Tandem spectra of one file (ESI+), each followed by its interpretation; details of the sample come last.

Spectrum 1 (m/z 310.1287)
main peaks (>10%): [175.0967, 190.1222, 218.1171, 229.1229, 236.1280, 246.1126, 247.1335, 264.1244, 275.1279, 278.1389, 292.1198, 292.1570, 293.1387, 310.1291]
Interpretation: The ion is C15H20NO6+. (p = 0.99). Eluted at 5.3 min.
Peak assignments: 175.0967 C8H15O4+ | 190.1222 C12H16NO+ | 218.1171 C13H16NO2+ (C2H4O4 lost) | 236.1280 C13H18NO3+ (C2H2O3 lost) | 246.1126 C14H16NO3+ (CH2O2 + H2O lost) | 310.1291 C15H20NO6+ (precursor)

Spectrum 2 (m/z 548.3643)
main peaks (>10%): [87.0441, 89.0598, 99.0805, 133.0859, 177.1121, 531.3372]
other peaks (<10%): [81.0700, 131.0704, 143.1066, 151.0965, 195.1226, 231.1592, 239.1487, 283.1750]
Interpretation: C24H54NO12+; most likely C24H50O12 as [M+NH4]+. No structure assigned. Class: Organooxygen compounds. (p = 0.99). Eluted at 5.2 min.
Peak assignments: 81.0700 C6H9+ | 87.0441 C4H7O2+ | 89.0598 C4H9O2+ | 99.0805 C6H11O+ | 133.0859 C6H13O3+ | 143.1066 C8H15O2+ | 177.1121 C8H17O4+ | 195.1226 C8H19O5+ | 231.1592 C12H23O4+ | 239.1487 C10H23O6+ | 283.1750 C12H27O7+ | 531.3372 C24H51O12+ (NH3 lost)

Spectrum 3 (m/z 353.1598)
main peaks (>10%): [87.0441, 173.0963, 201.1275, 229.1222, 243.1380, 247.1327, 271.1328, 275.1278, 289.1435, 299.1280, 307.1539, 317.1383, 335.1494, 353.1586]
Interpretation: The ion is C18H25O7+. (p = 0.99). Eluted at 5.2 min.
Peak assignments: 87.0441 C4H7O2+ | 173.0963 C12H13O+ | 201.1275 C14H17O+ | 229.1222 C15H17O2+ | 243.1380 C16H19O2+ | 247.1327 C15H19O3+ | 271.1328 C17H19O3+ (CH6O4 lost) | 275.1278 C16H19O4+ (C2H6O3 lost) | 289.1435 C17H21O4+ (CH2O2 + H2O lost) | 299.1280 C18H19O4+ (3 H2O lost) | 307.1539 C17H23O5+ (CH2O2 lost) | 317.1383 C18H21O5+ (2 H2O lost) | 335.1494 C18H23O6+ (H2O lost) | 353.1586 C18H25O7+ (precursor)

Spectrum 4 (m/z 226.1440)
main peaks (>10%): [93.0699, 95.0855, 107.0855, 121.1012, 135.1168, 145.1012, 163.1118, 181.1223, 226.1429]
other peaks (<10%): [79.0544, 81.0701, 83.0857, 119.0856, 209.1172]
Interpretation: The ion is C12H20NO3+. (p = 1.00). Eluted at 5.3 min.
Peak assignments: 79.0544 C6H7+ | 81.0701 C6H9+ | 83.0857 C6H11+ | 93.0699 C7H9+ | 95.0855 C7H11+ | 107.0855 C8H11+ | 119.0856 C9H11+ | 121.1012 C9H13+ | 135.1168 C10H15+ (C2H5NO3 lost) | 145.1012 C11H13+ (CH7NO3 lost) | 163.1118 C11H15O+ (CH5NO2 lost) | 181.1223 C11H17O2+ (CH3NO lost) | 209.1172 C12H17O3+ (NH3 lost) | 226.1429 C12H20NO3+ (precursor)

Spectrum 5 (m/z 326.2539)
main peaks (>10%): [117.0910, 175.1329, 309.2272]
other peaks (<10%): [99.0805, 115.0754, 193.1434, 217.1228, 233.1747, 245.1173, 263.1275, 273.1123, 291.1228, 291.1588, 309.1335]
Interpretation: C15H36NO6+; most likely C15H32O6 as [M+NH4]+. No structure assigned. Class: Organooxygen compounds. (p = 1.00). Eluted at 5.4 min.
Peak assignments: 99.0805 C6H11O+ | 115.0754 C6H11O2+ | 117.0910 C6H13O2+ | 175.1329 C9H19O3+ | 193.1434 C9H21O4+ | 233.1747 C12H25O4+ (C3H11NO2 lost) | 309.2272 C15H33O6+ (NH3 lost)

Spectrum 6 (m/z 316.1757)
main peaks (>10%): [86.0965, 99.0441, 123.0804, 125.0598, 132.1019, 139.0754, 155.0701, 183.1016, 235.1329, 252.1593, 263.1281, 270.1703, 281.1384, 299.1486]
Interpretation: The ion is C15H26NO6+. (p = 0.99). Eluted at 5.3 min.
Peak assignments: 99.0441 C5H7O2+ | 123.0804 C8H11O+ | 125.0598 C7H9O2+ | 139.0754 C8H11O2+ | 155.0701 C8H11O3+ | 183.1016 C10H15O3+ | 235.1329 C14H19O3+ (CH7NO3 lost) | 252.1593 C14H22NO3+ (CH2O2 + H2O lost) | 263.1281 C15H19O4+ (2 H2O + NH3 lost) | 270.1703 C14H24NO4+ (CH2O2 lost) | 281.1384 C15H21O5+ (H2O + NH3 lost) | 299.1486 C15H23O6+ (NH3 lost)

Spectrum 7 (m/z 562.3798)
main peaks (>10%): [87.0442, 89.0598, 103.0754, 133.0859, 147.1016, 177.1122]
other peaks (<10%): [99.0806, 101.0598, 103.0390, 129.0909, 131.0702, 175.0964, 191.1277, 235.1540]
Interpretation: C25H56NO12+; most likely C25H52O12 as [M+NH4]+. No structure assigned. Class: Organooxygen compounds. (p = 0.98). Eluted at 5.4 min.
Peak assignments: 87.0442 C4H7O2+ | 89.0598 C4H9O2+ | 101.0598 C5H9O2+ | 103.0390 C4H7O3+ | 103.0754 C5H11O2+ | 131.0702 C6H11O3+ | 133.0859 C6H13O3+ | 147.1016 C7H15O3+ | 177.1122 C8H17O4+ | 191.1277 C9H19O4+
Ranked candidates for C25H52O12 [M+NH4]+: 6% CC(C)OCCOCCOCCOCCOCCOCCOCCOCCOCCOCCOCCO | 5% CCOCCOCCOCCOCCOCCOCCOCCOCCOCCOCCOCCOC | 4% CC(COCCOCCOCCOCCOCCO)OCC(C)OCC(C)OCCOCCOCCO (in silico) | 85% not listed

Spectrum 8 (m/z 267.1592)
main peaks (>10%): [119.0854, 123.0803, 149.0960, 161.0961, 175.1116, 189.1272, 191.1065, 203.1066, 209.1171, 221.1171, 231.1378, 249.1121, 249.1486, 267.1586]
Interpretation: The ion is C15H23O4+. (p = 1.00). Eluted at 5.2 min.
Peak assignments: 119.0854 C9H11+ | 123.0803 C8H11O+ | 149.0960 C10H13O+ | 161.0961 C11H13O+ | 175.1116 C12H15O+ (C3H8O3 lost) | 189.1272 C13H17O+ (C2H6O3 lost) | 191.1065 C12H15O2+ (C3H8O2 lost) | 203.1066 C13H15O2+ (C2H8O2 lost) | 209.1171 C12H17O3+ (C3H6O lost) | 221.1171 C13H17O3+ (C2H6O lost) | 231.1378 C15H19O2+ (2 H2O lost) | 249.1486 C15H21O3+ (H2O lost) | 267.1586 C15H23O4+ (precursor)

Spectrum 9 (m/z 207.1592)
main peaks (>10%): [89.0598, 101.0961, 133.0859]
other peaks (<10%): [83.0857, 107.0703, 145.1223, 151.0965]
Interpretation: The ion is C10H23O4+. Class: Organooxygen compounds. (p = 1.00). Eluted at 5.3 min.
Peak assignments: 83.0857 C6H11+ | 89.0598 C4H9O2+ | 101.0961 C6H13O+ | 133.0859 C6H13O3+ (C4H10O lost) | 151.0965 C6H15O4+ (C4H8 lost)

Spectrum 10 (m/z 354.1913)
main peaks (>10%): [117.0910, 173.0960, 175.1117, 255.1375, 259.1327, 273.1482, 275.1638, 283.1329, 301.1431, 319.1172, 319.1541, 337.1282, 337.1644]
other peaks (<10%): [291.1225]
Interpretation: C18H28NO6+; most likely C18H24O6 as [M+NH4]+. No structure assigned. (p = 1.00). Eluted at 5.4 min.
Peak assignments: 117.0910 C6H13O2+ | 173.0960 C12H13O+ | 175.1117 C12H15O+ | 255.1375 C17H19O2+ (CH9NO4 lost) | 259.1327 C16H19O3+ (C2H9NO3 lost) | 273.1482 C17H21O3+ (CH7NO3 lost) | 275.1638 C17H23O3+ (CH5NO3 lost) | 283.1329 C18H19O3+ (H9NO3 lost) | 291.1225 C16H19O5+ (C2H9NO lost) | 301.1431 C18H21O4+ (2 H2O + NH3 lost) | 319.1541 C18H23O5+ (H2O + NH3 lost) | 337.1644 C18H25O6+ (NH3 lost)

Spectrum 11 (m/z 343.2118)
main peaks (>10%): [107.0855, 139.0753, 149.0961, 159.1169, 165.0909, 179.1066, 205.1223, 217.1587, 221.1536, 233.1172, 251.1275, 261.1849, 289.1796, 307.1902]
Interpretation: C18H31O6+; most likely C18H30O6 as [M+H]+. No structure assigned. (p = 0.91). Eluted at 5.5 min.
Peak assignments: 107.0855 C8H11+ | 139.0753 C8H11O2+ | 149.0961 C10H13O+ | 159.1169 C12H15+ | 165.0909 C10H13O2+ | 179.1066 C11H15O2+ | 217.1587 C15H21O+ | 221.1536 C14H21O2+ | 261.1849 C17H25O2+ (CH6O4 lost) | 289.1796 C18H25O3+ (3 H2O lost) | 307.1902 C18H27O4+ (2 H2O lost)

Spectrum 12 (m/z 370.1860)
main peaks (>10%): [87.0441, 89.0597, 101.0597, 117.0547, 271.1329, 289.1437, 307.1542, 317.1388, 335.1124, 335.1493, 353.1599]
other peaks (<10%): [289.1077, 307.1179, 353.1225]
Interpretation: C18H28NO7+; most likely C18H24O7 as [M+NH4]+. No structure assigned. (p = 0.97). Eluted at 5.2 min.
Peak assignments: 87.0441 C4H7O2+ | 89.0597 C4H9O2+ | 101.0597 C5H9O2+ | 117.0547 C5H9O3+ | 271.1329 C17H19O3+ (CH9NO4 lost) | 289.1077 C16H17O5+ (C2H11NO2 lost) | 289.1437 C17H21O4+ (CH7NO3 lost) | 307.1179 C16H19O6+ (C2H9NO lost) | 307.1542 C17H23O5+ (CH5NO2 lost) | 317.1388 C18H21O5+ (2 H2O + NH3 lost) | 335.1493 C18H23O6+ (H2O + NH3 lost) | 353.1599 C18H25O7+ (NH3 lost)

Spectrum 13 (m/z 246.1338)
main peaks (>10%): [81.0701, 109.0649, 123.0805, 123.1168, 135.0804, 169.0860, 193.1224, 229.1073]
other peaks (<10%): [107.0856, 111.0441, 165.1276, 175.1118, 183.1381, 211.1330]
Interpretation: C11H20NO5+; most likely C11H16O5 as [M+NH4]+. No structure assigned. (p = 0.99). Eluted at 5.3 min.
Peak assignments: 81.0701 C6H9+ | 107.0856 C8H11+ | 109.0649 C7H9O+ | 111.0441 C6H7O2+ | 123.0805 C8H11O+ | 123.1168 C9H15+ | 135.0804 C9H11O+ | 169.0860 C9H13O3+ (C2H7NO2 lost) | 229.1073 C11H17O5+ (NH3 lost)

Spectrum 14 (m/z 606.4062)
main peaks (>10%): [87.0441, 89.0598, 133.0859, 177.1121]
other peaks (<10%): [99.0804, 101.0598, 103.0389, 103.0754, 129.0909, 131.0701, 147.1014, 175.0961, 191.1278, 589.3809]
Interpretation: C27H60NO13+; most likely C27H56O13 as [M+NH4]+. No structure assigned. Class: Organooxygen compounds. (p = 0.99). Eluted at 5.5 min.
Peak assignments: 87.0441 C4H7O2+ | 89.0598 C4H9O2+ | 101.0598 C5H9O2+ | 103.0389 C4H7O3+ | 103.0754 C5H11O2+ | 131.0701 C6H11O3+ | 133.0859 C6H13O3+ | 147.1014 C7H15O3+ | 177.1121 C8H17O4+ | 191.1278 C9H19O4+

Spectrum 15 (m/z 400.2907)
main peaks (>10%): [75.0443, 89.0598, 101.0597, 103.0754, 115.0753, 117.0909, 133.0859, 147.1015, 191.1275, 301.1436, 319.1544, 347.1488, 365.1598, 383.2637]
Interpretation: C18H42NO8+; most likely C18H38O8 as [M+NH4]+. No structure assigned. Class: Organooxygen compounds. (p = 0.95). Eluted at 5.3 min.
Peak assignments: 75.0443 C3H7O2+ | 89.0598 C4H9O2+ | 101.0597 C5H9O2+ | 103.0754 C5H11O2+ | 115.0753 C6H11O2+ | 117.0909 C6H13O2+ | 133.0859 C6H13O3+ | 147.1015 C7H15O3+ | 191.1275 C9H19O4+ | 383.2637 C18H39O8+ (NH3 lost)

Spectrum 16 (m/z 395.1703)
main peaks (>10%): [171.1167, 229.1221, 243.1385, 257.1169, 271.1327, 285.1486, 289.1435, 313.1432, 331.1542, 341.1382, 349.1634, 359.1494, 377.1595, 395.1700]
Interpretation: C20H27O8+; most likely C20H26O8 as [M+H]+. No structure assigned. (p = 0.86). Eluted at 5.2 min.
Peak assignments: 171.1167 C13H15+ | 229.1221 C15H17O2+ | 243.1385 C16H19O2+ | 257.1169 C16H17O3+ | 271.1327 C17H19O3+ | 285.1486 C18H21O3+ | 289.1435 C17H21O4+ | 313.1432 C19H21O4+ (CH6O4 lost) | 331.1542 C19H23O5+ (CH2O2 + H2O lost) | 341.1382 C20H21O5+ (3 H2O lost) | 359.1494 C20H23O6+ (2 H2O lost) | 377.1595 C20H25O7+ (H2O lost) | 395.1700 C20H27O8+ (precursor)

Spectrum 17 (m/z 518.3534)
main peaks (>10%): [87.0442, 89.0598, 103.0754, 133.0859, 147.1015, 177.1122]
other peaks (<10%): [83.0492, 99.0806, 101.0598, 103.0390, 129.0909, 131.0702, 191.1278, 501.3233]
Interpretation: C23H52NO11+; most likely C23H48O11 as [M+NH4]+. No structure assigned. Class: Organooxygen compounds. (p = 0.95). Eluted at 5.2 min.
Peak assignments: 87.0442 C4H7O2+ | 89.0598 C4H9O2+ | 101.0598 C5H9O2+ | 103.0390 C4H7O3+ | 103.0754 C5H11O2+ | 133.0859 C6H13O3+ | 147.1015 C7H15O3+ | 177.1122 C8H17O4+ | 191.1278 C9H19O4+

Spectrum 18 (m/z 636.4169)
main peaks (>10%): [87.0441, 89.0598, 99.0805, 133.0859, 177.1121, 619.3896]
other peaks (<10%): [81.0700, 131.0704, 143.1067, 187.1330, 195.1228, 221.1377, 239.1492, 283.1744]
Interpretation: C28H62NO14+; most likely C28H58O14 as [M+NH4]+. No structure assigned. (p = 0.99). Eluted at 5.5 min.
Peak assignments: 81.0700 C6H9+ | 87.0441 C4H7O2+ | 89.0598 C4H9O2+ | 99.0805 C6H11O+ | 131.0704 C6H11O3+ | 133.0859 C6H13O3+ | 143.1067 C8H15O2+ | 177.1121 C8H17O4+ | 239.1492 C10H23O6+ | 283.1744 C12H27O7+ | 619.3896 C28H59O14+ (NH3 lost)

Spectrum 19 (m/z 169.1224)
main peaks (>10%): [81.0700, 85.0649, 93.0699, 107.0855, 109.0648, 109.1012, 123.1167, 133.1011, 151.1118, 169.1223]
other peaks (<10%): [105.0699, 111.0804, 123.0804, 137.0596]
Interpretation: The ion is C10H17O2+. Class: Lactones. (p = 1.00). Eluted at 5.4 min.
Peak assignments: 81.0700 C6H9+ (C4H8O2 lost) | 85.0649 C5H9O+ (C5H8O lost) | 93.0699 C7H9+ (C3H8O2 lost) | 105.0699 C8H9+ (C2H8O2 lost) | 107.0855 C8H11+ (C2H6O2 lost) | 109.0648 C7H9O+ (C3H8O lost) | 109.1012 C8H13+ (C2H4O2 lost) | 111.0804 C7H11O+ (C3H6O lost) | 123.0804 C8H11O+ (C2H6O lost) | 123.1167 C9H15+ (CH2O2 lost) | 133.1011 C10H13+ (2 H2O lost) | 151.1118 C10H15O+ (H2O lost) | 169.1223 C10H17O2+ (precursor)

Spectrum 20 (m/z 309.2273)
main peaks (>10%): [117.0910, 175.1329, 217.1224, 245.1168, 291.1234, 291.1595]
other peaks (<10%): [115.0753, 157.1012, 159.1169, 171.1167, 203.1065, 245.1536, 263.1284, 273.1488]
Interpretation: C15H33O6+; most likely C15H32O6 as [M+H]+. No structure assigned. (p = 0.99). Eluted at 5.4 min.
Peak assignments: 115.0753 C6H11O2+ | 117.0910 C6H13O2+ | 157.1012 C12H13+ | 159.1169 C12H15+ | 175.1329 C9H19O3+

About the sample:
Source given for the study: environmental samples
Acquired on: Q Exactive
Study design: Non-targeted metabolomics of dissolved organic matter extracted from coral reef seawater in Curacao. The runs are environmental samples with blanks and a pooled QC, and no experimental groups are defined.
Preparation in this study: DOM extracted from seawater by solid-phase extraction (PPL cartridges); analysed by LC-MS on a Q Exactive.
Setting: coral reef
Extract: solid-phase extraction (PPL)
Method: Q Exactive LC-MS
Material: coral reef seawater dissolved organic matter
Title: DOM - Curacao Coral Reef
Keywords: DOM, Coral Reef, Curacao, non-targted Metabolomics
